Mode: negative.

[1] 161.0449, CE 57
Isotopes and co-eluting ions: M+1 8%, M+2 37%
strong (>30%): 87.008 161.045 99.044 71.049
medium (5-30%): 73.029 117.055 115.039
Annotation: Composition C6H9O5-; not identified further. tR 0.7 min.
Annotated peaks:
- m/z 161.045 precursor
- m/z 117.055 C5H9O3- (loss of CO2)
- m/z 115.039 C5H7O3- (loss of CH2O2)
- m/z 99.044 C5H7O2- (loss of CH2O3)
- m/z 87.008 C3H3O3- (loss of C3H6O2)
- m/z 73.029 C3H5O2- (loss of C3H4O3)
- m/z 71.049 C4H7O- (loss of C2H2O4)

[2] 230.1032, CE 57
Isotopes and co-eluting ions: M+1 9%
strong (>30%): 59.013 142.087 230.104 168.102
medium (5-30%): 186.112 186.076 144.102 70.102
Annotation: Ion C10H16NO5-, likely [M-H]- of C10H17NO5; structure open. tR 0.7 min.
Annotated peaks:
- m/z 230.104 precursor
- m/z 186.112 C9H16NO3- (loss of CO2)
- m/z 186.076 C8H12NO4- (loss of C2H4O)
- m/z 168.102 C9H14NO2- (loss of CH2O3)
- m/z 144.102 C7H14NO2- (loss of C3H2O3)
- m/z 142.087 C7H12NO2- (loss of C3H4O3)
- m/z 59.013 C2H3O2- (loss of C8H13NO3)

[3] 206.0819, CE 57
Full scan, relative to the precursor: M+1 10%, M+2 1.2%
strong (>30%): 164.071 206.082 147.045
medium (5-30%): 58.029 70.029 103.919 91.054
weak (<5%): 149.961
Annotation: Level 2: N-acetylphenylalanine | C11H13NO3 | [M-H]- | CC(=O)NC(Cc1ccccc1)C(=O)O. tR 0.7 min.
Annotated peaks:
- m/z 206.082 precursor
- m/z 164.071 C9H10NO2- (loss of C2H2O)
- m/z 147.045 C9H7O2- (*C(Cc1ccccc1)C(=O)O)
- m/z 91.054 C7H7- (*Cc1ccccc1)
- m/z 70.029 C3H4NO- (loss of C8H8O2)
- m/z 58.029 C2H4NO- (loss of C9H8O2)

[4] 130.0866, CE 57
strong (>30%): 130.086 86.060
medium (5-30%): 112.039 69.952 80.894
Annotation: Composition C6H12NO2-; not identified further. tR 0.7 min.
Annotated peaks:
- m/z 130.086 precursor
- m/z 86.060 C4H8NO- (loss of C2H4O)

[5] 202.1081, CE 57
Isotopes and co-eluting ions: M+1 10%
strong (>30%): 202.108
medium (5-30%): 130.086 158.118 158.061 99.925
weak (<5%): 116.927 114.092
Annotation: Ion C9H16NO4-, likely [M-H]- of C9H17NO4; structure open. tR 0.7 min.
Annotated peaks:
- m/z 202.108 precursor
- m/z 158.118 C8H16NO2- (loss of CO2)
- m/z 130.086 C6H12NO2- (loss of C3H4O2)
- m/z 114.092 C6H12NO- (loss of C3H4O3)

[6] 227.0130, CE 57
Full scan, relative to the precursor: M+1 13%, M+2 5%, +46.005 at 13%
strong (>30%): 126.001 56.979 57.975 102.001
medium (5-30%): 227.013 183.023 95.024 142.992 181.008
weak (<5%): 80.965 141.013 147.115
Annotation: Composition C8H7N2O4S-; not identified further. tR 0.7 min.
Annotated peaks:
- m/z 227.013 precursor
- m/z 183.023 C7H7N2O2S- (loss of CO2)
- m/z 181.008 C7H5N2O2S- (loss of CH2O2)
- m/z 142.992 C4H3N2O2S- (loss of C4H4O2)
- m/z 141.013 C5H5N2OS- (loss of C3H2O3)
- m/z 126.001 C5H4NOS- (loss of C3H3NO3)
- m/z 102.001 C3H4NOS- (loss of C5H3NO3)
- m/z 95.024 C4H3N2O- (loss of C4H4O3S)
- m/z 80.965 HO3S- (loss of C8H6N2O)
- m/z 57.975 CNS- (loss of C7H7NO4)
- m/z 56.979 C2HS- (loss of C6H6N2O4)

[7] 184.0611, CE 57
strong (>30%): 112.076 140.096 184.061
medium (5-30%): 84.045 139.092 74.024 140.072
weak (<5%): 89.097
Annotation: Composition C8H10NO4-; not identified further. Likely class: Carboxylic acids and derivatives. tR 0.7 min.
Annotated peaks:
- m/z 184.061 precursor
- m/z 140.072 C7H10NO2- (loss of CO2)
- m/z 112.076 C6H10NO- (loss of C2O3)
- m/z 84.045 C4H6NO- (loss of C4H4O3)
- m/z 74.024 C2H4NO2- (loss of C6H6O2)

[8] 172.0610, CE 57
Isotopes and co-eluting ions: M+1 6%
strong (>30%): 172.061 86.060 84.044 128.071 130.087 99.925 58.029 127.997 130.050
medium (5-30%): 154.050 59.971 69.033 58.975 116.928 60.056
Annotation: Ion C7H10NO4-, likely [M-H]- of C7H11NO4; structure open. tR 0.8 min.
Annotated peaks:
- m/z 172.061 precursor
- m/z 154.050 C7H8NO3- (loss of H2O)
- m/z 130.050 C5H8NO3- (loss of C2H2O)
- m/z 128.071 C6H10NO2- (loss of CO2)
- m/z 127.997 C4H2NO4- (loss of C3H8)
- m/z 86.060 C4H8NO- (loss of C3H2O3)
- m/z 84.044 C4H6NO- (loss of C3H4O3)
- m/z 69.033 C4H5O- (loss of C3H5NO3)
- m/z 58.029 C2H4NO- (loss of C5H6O3)
Candidates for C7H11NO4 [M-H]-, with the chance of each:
- 2-acetamido-5-oxopentanoic acid, CC(=O)NC(CCC=O)C(=O)O, p=0.19
- CC(=O)C(=O)NCCCC(=O)O (in silico), p=0.05
- other, p=0.76

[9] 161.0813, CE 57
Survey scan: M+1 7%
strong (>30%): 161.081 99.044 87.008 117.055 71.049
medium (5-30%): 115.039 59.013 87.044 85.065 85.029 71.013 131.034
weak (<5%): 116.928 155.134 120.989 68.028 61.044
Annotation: Composition C7H13O4-; not identified further. tR 0.8 min.
Annotated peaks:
- m/z 161.081 precursor
- m/z 131.034 C5H7O4- (loss of C2H6)
- m/z 117.055 C5H9O3- (loss of C2H4O)
- m/z 115.039 C5H7O3- (loss of C2H6O)
- m/z 99.044 C5H7O2- (loss of C2H6O2)
- m/z 87.044 C4H7O2- (loss of C3H6O2)
- m/z 87.008 C3H3O3- (loss of C4H10O)
- m/z 85.065 C5H9O- (loss of C2H4O3)
- m/z 85.029 C4H5O2- (loss of C3H8O2)
- m/z 71.049 C4H7O- (loss of C3H6O3)
- m/z 71.013 C3H3O2- (loss of C4H10O2)
- m/z 59.013 C2H3O2- (loss of C5H10O2)

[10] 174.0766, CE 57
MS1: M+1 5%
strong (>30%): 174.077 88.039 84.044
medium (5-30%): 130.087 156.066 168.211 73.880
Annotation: Composition C7H12NO4-; not identified further. Likely class: Carboxylic acids and derivatives. tR 0.8 min.
Annotated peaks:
- m/z 174.077 precursor
- m/z 156.066 C7H10NO3- (loss of H2O)
- m/z 130.087 C6H12NO2- (loss of CO2)
- m/z 88.039 C3H6NO2- (loss of C4H6O2)
- m/z 84.044 C4H6NO- (loss of C3H6O3)

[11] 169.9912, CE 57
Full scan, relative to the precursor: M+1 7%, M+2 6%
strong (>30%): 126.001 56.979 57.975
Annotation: Ion C6H4NO3S-, likely [M-H]- of C6H5NO3S; structure open. tR 0.8 min.
Annotated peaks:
- m/z 126.001 C5H4NOS- (loss of CO2)
- m/z 57.975 CNS- (loss of C5H4O3)
- m/z 56.979 C2HS- (loss of C4H3NO3)
Candidates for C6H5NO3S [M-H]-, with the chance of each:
- 2-acetyl-1,3-thiazole-4-carboxylic acid, CC(=O)c1nc(C(=O)O)cs1, p=0.23
- 5-acetyl-1,3-thiazole-2-carboxylic acid, CC(=O)c1cnc(C(=O)O)s1, p=0.04
- 2-acetyl-1,3-thiazole-5-carboxylic acid, CC(=O)c1ncc(C(=O)O)s1, p=0.03
- other, p=0.70

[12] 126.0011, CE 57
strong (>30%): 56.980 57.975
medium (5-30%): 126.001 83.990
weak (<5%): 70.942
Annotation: Ion C5H4NOS-, likely [M-H]- of C5H5NOS; structure open. tR 0.8 min.
Annotated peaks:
- m/z 126.001 precursor
- m/z 83.990 C3H2NS- (loss of C2H2O)
- m/z 57.975 CNS- (loss of C4H4O)
- m/z 56.980 C2HS- (loss of C3H3NO)
Candidates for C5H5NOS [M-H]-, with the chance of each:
- 2-sulfanyl-1H-pyridin-4-one, O=c1cc[nH]c(S)c1, p=0.11
- 2-Acetylthiazole, CC(=O)c1nccs1, p=0.04
- other, p=0.85

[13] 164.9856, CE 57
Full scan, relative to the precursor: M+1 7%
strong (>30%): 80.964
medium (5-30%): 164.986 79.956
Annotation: Ion C4H5O5S-, likely [M-H]- of C4H6O5S; structure open. tR 0.8 min.
Annotated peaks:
- m/z 164.986 precursor
- m/z 80.964 HO3S- (loss of C4H4O2)
Candidates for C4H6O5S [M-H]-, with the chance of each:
- 5-oxooxolane-3-sulfonic acid, O=C1CC(S(=O)(=O)O)CO1, p=0.20
- 5-oxooxolane-2-sulfonic acid, O=C1CCC(S(=O)(=O)O)O1, p=0.10
- 2-oxooxolane-3-sulfonic acid, O=C1OCCC1S(=O)(=O)O, p=0.04
- other, p=0.66

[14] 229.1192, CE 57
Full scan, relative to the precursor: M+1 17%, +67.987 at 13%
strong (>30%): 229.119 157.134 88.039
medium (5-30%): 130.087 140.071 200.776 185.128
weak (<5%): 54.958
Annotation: Ion C10H17N2O4-, likely [M-H]- of C10H18N2O4; structure open. tR 0.8 min.
Annotated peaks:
- m/z 229.119 precursor
- m/z 185.128 C9H17N2O2- (loss of CO2)
- m/z 157.134 C8H17N2O- (loss of C2O3)
- m/z 140.071 C7H10NO2- (loss of C3H7NO2)
- m/z 130.087 C6H12NO2- (loss of C4H5NO2)
- m/z 88.039 C3H6NO2- (loss of C7H11NO2)
Candidates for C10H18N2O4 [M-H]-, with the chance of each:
- 2-[(2-formamido-4-methylpentanoyl)amino]propanoic acid, CC(C)CC(NC=O)C(=O)NC(C)C(=O)O, p=0.30
- CCC(C)C(NC=O)C(=O)NC(C)C(=O)O (in silico), p=0.08
- other, p=0.62

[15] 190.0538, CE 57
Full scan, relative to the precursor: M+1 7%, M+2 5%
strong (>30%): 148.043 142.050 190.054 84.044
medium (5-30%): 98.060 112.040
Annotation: C7H13NO3S, seen as [M-H]-. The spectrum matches N-acetyl-dl-methionine, CSCCC(N=C(C)O)C(=O)O (MSI level 2). tR 0.8 min.
Annotated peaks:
- m/z 190.054 precursor
- m/z 148.043 C5H10NO2S- (loss of C2H2O)
- m/z 142.050 C6H8NO3- (loss of CH4S)
- m/z 112.040 C5H6NO2- (loss of C2H6OS)
- m/z 98.060 C5H8NO- (loss of C2H4O2S)
- m/z 84.044 C4H6NO- (loss of C3H6O2S)

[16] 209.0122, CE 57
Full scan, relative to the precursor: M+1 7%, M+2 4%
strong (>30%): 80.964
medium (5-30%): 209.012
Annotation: Ion C6H9O6S-, likely [M-H]- of C6H10O6S; structure open. tR 0.8 min.
Annotated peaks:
- m/z 209.012 precursor
- m/z 80.964 HO3S- (loss of C6H8O3)

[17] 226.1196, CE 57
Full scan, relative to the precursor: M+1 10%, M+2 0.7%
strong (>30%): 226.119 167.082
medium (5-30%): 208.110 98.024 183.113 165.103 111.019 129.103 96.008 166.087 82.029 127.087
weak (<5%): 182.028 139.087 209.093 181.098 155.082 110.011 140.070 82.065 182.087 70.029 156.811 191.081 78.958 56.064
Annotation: Ion C10H16N3O3-, likely [M-H]- of C10H17N3O3; structure open. tR 0.9 min.
Annotated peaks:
- m/z 226.119 precursor
- m/z 209.093 C10H13N2O3- (loss of NH3)
- m/z 208.110 C10H14N3O2- (loss of H2O)
- m/z 191.081 C10H11N2O2- (loss of H2O + NH3)
- m/z 183.113 C9H15N2O2- (loss of HNCO)
- m/z 181.098 C9H13N2O2- (loss of CH3NO)
- m/z 167.082 C8H11N2O2- (loss of C2H5NO)
- m/z 166.087 C9H12NO2- (loss of CH4N2O)
- m/z 165.103 C9H13N2O- (loss of CH3NO2)
- m/z 155.082 C7H11N2O2- (loss of C3H5NO)
- m/z 140.070 C7H10NO2- (loss of C3H6N2O)
- m/z 139.087 C7H11N2O- (loss of C3H5NO2)
- m/z 129.103 C6H13N2O- (loss of C4H3NO2)
- m/z 127.087 C6H11N2O- (loss of C4H5NO2)
- m/z 111.019 C4H3N2O2- (loss of C6H13NO)
- m/z 98.024 C4H4NO2- (loss of C6H12N2O)
- m/z 96.008 C4H2NO2- (loss of C6H14N2O)
- m/z 82.065 C5H8N- (loss of C5H8N2O3)
- m/z 82.029 C4H4NO- (loss of C6H12N2O2)
- m/z 70.029 C3H4NO- (loss of C7H12N2O2)
Candidates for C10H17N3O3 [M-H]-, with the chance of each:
- CC(C)CC1NC(=O)C(CC(N)=O)NC1=O, p=0.44
- Cordycedipeptide A, CCC(C)C1NC(=O)C(CC(N)=O)NC1=O, p=0.21
- other, p=0.35

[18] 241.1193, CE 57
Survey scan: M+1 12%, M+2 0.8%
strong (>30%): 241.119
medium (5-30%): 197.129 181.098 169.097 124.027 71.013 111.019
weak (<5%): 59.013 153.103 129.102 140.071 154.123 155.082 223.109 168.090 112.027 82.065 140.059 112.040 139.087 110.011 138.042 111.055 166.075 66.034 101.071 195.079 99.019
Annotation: Composition C11H17N2O4-; not identified further. tR 0.9 min.
Annotated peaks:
- m/z 241.119 precursor
- m/z 223.109 C11H15N2O3- (loss of H2O)
- m/z 197.129 C10H17N2O2- (loss of CO2)
- m/z 181.098 C9H13N2O2- (loss of C2H4O2)
- m/z 169.097 C8H13N2O2- (loss of C3H4O2)
- m/z 155.082 C7H11N2O2- (loss of C4H6O2)
- m/z 154.123 C9H16NO- (loss of C2HNO3)
- m/z 153.103 C8H13N2O- (loss of C3H4O3)
- m/z 140.071 C7H10NO2- (loss of C4H7NO2)
- m/z 139.087 C7H11N2O- (loss of C4H6O3)
- m/z 129.102 C6H13N2O- (loss of C5H4O3)
- m/z 112.040 C5H6NO2- (loss of C6H11NO2)
- m/z 111.055 C5H7N2O- (loss of C6H10O3)
- m/z 111.019 C4H3N2O2- (loss of C7H14O2)
- m/z 101.071 C4H9N2O- (loss of C7H8O3)
- m/z 99.019 C3H3N2O2- (loss of C8H14O2)
- m/z 82.065 C5H8N- (loss of C6H9NO4)
- m/z 71.013 C3H3O2- (loss of C8H14N2O2)
- m/z 66.034 C4H4N- (loss of C7H13NO4)
- m/z 59.013 C2H3O2- (loss of C9H14N2O2)

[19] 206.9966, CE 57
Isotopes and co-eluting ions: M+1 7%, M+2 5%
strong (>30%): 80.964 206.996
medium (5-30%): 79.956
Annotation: Ion C6H7O6S-, likely [M-H]- of C6H8O6S; structure open. tR 0.9 min.
Annotated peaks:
- m/z 206.996 precursor
- m/z 80.964 HO3S- (loss of C6H6O3)
Candidates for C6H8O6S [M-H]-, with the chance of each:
- hydroxy-[5-(hydroxymethyl)furan-2-yl]methanesulfonic acid, O=S(=O)(O)C(O)c1ccc(CO)o1, p=0.31
- 2-(2,5-dioxooxolan-3-yl)ethanesulfonic acid, O=C1CC(CCS(=O)(=O)O)C(=O)O1, p=0.05
- (4-methyl-2,5-dioxooxolan-3-yl)methanesulfonic acid, CC1C(=O)OC(=O)C1CS(=O)(=O)O, p=0.05
- 4.5-Dimethyl-3-hydroxy-2,5-dihydrofuran-2-one sulfate, CC1=C(OS(=O)(=O)O)C(=O)OC1C, p=0.03
- other, p=0.56

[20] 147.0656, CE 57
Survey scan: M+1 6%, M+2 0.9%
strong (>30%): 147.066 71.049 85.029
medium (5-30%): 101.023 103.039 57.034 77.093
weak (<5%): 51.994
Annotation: Composition C6H11O4-; not identified further. tR 0.9 min.
Annotated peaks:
- m/z 147.066 precursor
- m/z 103.039 C4H7O3- (loss of C2H4O)
- m/z 101.023 C4H5O3- (loss of C2H6O)
- m/z 85.029 C4H5O2- (loss of C2H6O2)
- m/z 71.049 C4H7O- (loss of C2H4O3)
- m/z 57.034 C3H5O- (loss of C3H6O3)

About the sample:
Mass spectrometer: Thermo Q Exactive HF hybrid Orbitrap
Run type: medium control
Dose: 20 µM
Material: bacterial growth medium
Medium: Brain Heart Infusion
This injection: factor: Pyrimethamine; sample source: bacterial growth media
Title: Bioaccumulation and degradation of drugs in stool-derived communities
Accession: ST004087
